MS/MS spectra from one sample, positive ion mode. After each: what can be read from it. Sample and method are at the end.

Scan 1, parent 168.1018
84.9602,146
89.0602,33
102.9706,35
108.0810,43 [C7H10N+]
109.0650,34
126.0552,103 [C6H8NO2+]
126.0914,999 [C7H12NO+]
150.0912,164 [C9H12NO+]
151.0755,80 [C9H11O2+]
168.1017,410 [precursor]
Result: Likely formula C9H13NO2 ([M+H]+, ion C9H14NO2+). Observed at 72 s.

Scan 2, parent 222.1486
111.0445,9 [C6H7O2+]
149.0225,15
162.0909,20 [C10H12NO+]
169.0859,9
176.1063,13
178.0861,10 [C10H12NO2+]
178.1219,14
204.1000,42
204.1387,45 [C13H18NO+]
222.1483,999 [precursor]
Result: Composition C13H20NO2+; not identified further. Observed at 90 s.

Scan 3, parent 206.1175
75.0445,33 [C3H7O2+]
86.0605,19 [C4H8NO+]
98.0603,16 [C5H8NO+]
113.0599,27 [C6H9O2+]
118.0864,151 [C5H12NO2+]
130.1224,24
147.0651,26
160.1118,15 [C11H14N+]
188.1058,37
206.1176,999 [precursor]
Result: Composition C12H16NO2+; not identified further. Observed at 60 s.

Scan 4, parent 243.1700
96.0812,183 [C6H10N+]
112.0758,84 [C6H10NO+]
112.1123,130 [C7H14N+]
114.1279,85 [C7H16N+]
152.1071,111 [C9H14NO+]
169.1335,136 [C9H17N2O+]
181.1335,359 [C10H17N2O+]
197.1647,224 [C11H21N2O+]
225.1595,172 [C12H21N2O2+]
243.1696,999 [precursor]
Result: Composition C12H23N2O3+; not identified further. Observed at 74 s.

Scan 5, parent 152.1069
82.0656,20
107.0859,79 [C8H11+]
109.0889,24
110.0603,32
110.0968,26
124.1122,999 [C8H14N+]
129.0202,20
134.0601,21
134.0964,28
152.1069,574 [precursor]
Result: Composition C9H14NO+; not identified further. Observed at 71 s.

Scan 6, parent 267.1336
107.0857,46 [C8H11+]
119.0856,50 [C9H11+]
120.0809,940 [C8H10N+]
133.1013,49 [C10H13+]
161.0961,55 [C11H13O+]
204.1019,57 [C12H14NO2+]
231.1381,56
249.1234,148 [C13H17N2O3+]
250.1094,60
267.1349,999 [precursor]
Result: Likely formula C13H18N2O4 ([M+H]+, ion C13H19N2O4+). Class: Carboxylic acids and derivatives. Observed at 76 s.

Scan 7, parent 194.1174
88.0400,36 [C3H6NO2+]
121.0887,36 [C8H11N+•]
130.0169,39
135.0441,44 [C8H7O2+]
148.1116,29 [C10H14N+]
150.0915,61 [C9H12NO+]
176.0698,29
176.1067,143 [C11H14NO+]
181.0720,69
194.1172,999 [precursor]
Result: Composition C11H16NO2+; not identified further. Observed at 79 s.

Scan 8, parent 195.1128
108.0811,69 [C7H10N+]
136.0749,136
150.0914,117 [C9H12NO+]
152.0706,413 [C8H10NO2+]
153.0657,64 [C7H9N2O2+]
153.1019,60 [C8H13N2O+]
168.1019,188 [C9H14NO2+]
177.1020,118 [C10H13N2O+]
178.0861,467 [C10H12NO2+]
195.1120,999 [precursor]
Result: Composition C10H15N2O2+; not identified further. Observed at 50 s.

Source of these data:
Source given for the study: environmental samples
Acquired on: Q Exactive
Preparation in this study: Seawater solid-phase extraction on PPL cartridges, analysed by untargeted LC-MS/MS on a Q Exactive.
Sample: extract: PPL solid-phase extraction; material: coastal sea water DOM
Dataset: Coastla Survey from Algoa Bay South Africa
